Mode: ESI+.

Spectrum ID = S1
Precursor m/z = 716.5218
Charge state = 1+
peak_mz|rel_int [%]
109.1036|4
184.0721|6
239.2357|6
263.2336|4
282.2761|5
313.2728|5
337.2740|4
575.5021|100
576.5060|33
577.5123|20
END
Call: Composition C39H75NO8P+; not identified further. Estimated probability 1.00. It comes off at 546 s.
Peaks: 575.5021 C37H67O4+; 337.2740 C21H37O3+; 313.2728 C19H37O3+; 239.2357 C16H31O+

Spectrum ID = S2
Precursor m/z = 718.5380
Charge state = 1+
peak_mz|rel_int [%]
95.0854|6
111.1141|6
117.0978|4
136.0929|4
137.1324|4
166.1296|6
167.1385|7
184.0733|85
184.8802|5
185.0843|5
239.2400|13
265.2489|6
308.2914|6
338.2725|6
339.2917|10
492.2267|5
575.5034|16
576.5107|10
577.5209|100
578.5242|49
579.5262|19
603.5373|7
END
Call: Composition C39H77NO8P+; not identified further. Estimated probability 1.00. It comes off at 528 s.
Peaks: 577.5209 C37H69O4+; 576.5107 C33H71NO4P+; 575.5034 C37H67O4+; 137.1324 C10H17+; 95.0854 C7H11+

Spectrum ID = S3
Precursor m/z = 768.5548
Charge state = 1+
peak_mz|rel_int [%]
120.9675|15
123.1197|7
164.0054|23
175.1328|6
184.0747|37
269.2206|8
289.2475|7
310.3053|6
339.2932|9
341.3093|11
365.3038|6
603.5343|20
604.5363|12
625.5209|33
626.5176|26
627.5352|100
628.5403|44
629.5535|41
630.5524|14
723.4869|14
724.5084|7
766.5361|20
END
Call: Composition C43H79NO8P+; not identified further. Likely class: Glycerophospholipids. Estimated probability 0.95. It comes off at 574 s.
Peaks: 629.5535 C41H73O4+; 627.5352 C41H71O4+; 625.5209 C41H69O4+; 603.5343 C39H71O4+; 365.3038 C23H41O3+; 341.3093 C24H39N+•; 175.1328 C9H19O3+

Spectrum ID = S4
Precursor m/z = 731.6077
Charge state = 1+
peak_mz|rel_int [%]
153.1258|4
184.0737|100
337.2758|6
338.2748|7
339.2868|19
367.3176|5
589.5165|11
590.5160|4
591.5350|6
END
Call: Lipid: SM 36:1;O2 (C41H83N2O6P, [M+H]+). It comes off at 594 s.

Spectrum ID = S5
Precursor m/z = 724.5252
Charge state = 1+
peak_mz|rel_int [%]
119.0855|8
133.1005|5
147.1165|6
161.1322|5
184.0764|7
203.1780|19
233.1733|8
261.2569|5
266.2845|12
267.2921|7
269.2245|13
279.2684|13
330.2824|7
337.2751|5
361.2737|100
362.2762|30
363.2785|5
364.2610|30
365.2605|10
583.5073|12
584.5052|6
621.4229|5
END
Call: Composition C41H75NO7P+; not identified further. Estimated probability 1.00. It comes off at 554 s.
Peaks: 584.5052 C38H66NO3+; 583.5073 C39H67O3+; 364.2610 C18H39NO4P+; 361.2737 C23H37O3+; 337.2751 C21H37O3+; 279.2684 C19H35O+; 266.2845 C18H36N+; 261.2569 C19H33+; 161.1322 C12H17+; 147.1165 C11H15+; 133.1005 C10H13+; 119.0855 C9H11+

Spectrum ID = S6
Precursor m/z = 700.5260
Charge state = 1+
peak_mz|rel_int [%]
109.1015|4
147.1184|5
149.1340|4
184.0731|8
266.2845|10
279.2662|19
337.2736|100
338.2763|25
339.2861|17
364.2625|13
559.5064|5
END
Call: Composition C39H75NO7P+; not identified further. Estimated probability 1.00. It comes off at 586 s.
Peaks: 559.5064 C37H67O3+; 337.2736 C21H37O3+; 266.2845 C18H36N+; 109.1015 C8H13+

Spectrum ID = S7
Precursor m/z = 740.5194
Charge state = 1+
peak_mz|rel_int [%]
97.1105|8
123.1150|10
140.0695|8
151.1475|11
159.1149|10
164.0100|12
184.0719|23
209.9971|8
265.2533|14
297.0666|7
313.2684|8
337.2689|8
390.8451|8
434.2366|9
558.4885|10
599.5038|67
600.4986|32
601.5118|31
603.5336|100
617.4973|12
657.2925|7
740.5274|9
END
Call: Composition C41H75NO8P+; not identified further. Estimated probability 0.91. It comes off at 493 s.
Peaks: 740.5274 C41H75NO8P+ precursor; 603.5336 C39H71O4+; 600.4986 C38H66NO4+; 599.5038 C39H67O4+; 558.4885 C36H64NO3+; 297.0666 C17H14O3P+; 265.2533 C18H33O+; 164.0100 C4H7NO4P+; 151.1475 C11H19+

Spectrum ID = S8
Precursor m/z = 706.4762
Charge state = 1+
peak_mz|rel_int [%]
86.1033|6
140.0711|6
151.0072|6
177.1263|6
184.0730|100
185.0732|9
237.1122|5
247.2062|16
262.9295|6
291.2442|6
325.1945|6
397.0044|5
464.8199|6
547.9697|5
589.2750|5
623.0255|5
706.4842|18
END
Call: Level 3: PC O-32:7 | C40H68NO7P | [M+H]+. It comes off at 455 s.
Peaks: 706.4842 C40H69NO7P+ precursor; 325.1945 C25H25+; 247.2062 C17H27O+; 237.1122 C13H17O4+; 140.0711 C7H10NO2+

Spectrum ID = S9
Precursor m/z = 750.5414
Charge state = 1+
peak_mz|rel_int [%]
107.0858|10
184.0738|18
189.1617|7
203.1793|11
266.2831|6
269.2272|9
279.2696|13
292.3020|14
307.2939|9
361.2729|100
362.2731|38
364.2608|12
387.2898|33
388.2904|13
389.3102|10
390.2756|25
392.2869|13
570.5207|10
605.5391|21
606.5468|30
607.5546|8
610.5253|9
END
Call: Likely formula C43H76NO7P ([M+H]+, ion C43H77NO7P+). Likely class: Glycerophospholipids. Estimated probability 0.91. It comes off at 561 s.
Peaks: 606.5468 C38H72NO4+; 390.2756 C20H41NO4P+; 387.2898 C25H39O3+; 364.2608 C18H39NO4P+; 361.2729 C23H37O3+; 279.2696 C19H35O+; 269.2272 C20H29+; 266.2831 C18H36N+; 203.1793 C15H23+; 107.0858 C8H11+

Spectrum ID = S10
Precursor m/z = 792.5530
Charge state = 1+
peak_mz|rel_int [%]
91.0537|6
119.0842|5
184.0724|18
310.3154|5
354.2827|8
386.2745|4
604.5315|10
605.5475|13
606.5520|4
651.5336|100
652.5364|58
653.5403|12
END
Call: Composition C45H79NO8P+; not identified further. Estimated probability 0.98. It comes off at 580 s.
Peaks: 651.5336 C43H71O4+; 605.5475 C39H73O4+; 604.5315 C38H70NO4+; 91.0537 C7H7+

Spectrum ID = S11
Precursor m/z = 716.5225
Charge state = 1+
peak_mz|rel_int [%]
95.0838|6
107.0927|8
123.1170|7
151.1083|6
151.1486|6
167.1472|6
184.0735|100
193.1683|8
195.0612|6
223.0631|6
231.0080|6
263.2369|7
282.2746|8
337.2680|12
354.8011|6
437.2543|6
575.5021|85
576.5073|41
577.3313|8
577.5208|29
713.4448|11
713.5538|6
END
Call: Composition C39H75NO8P+; not identified further. Estimated probability 1.00. It comes off at 579 s.
Peaks: 577.5208 C37H69O4+; 575.5021 C37H67O4+; 263.2369 C18H31O+; 151.1486 C11H19+; 123.1170 C9H15+

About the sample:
Mass spectrometer: maXis
Sample metadata: run type: blank; method: positive ESI, C18 RP-UPLC, maXis Impact, methanol blank
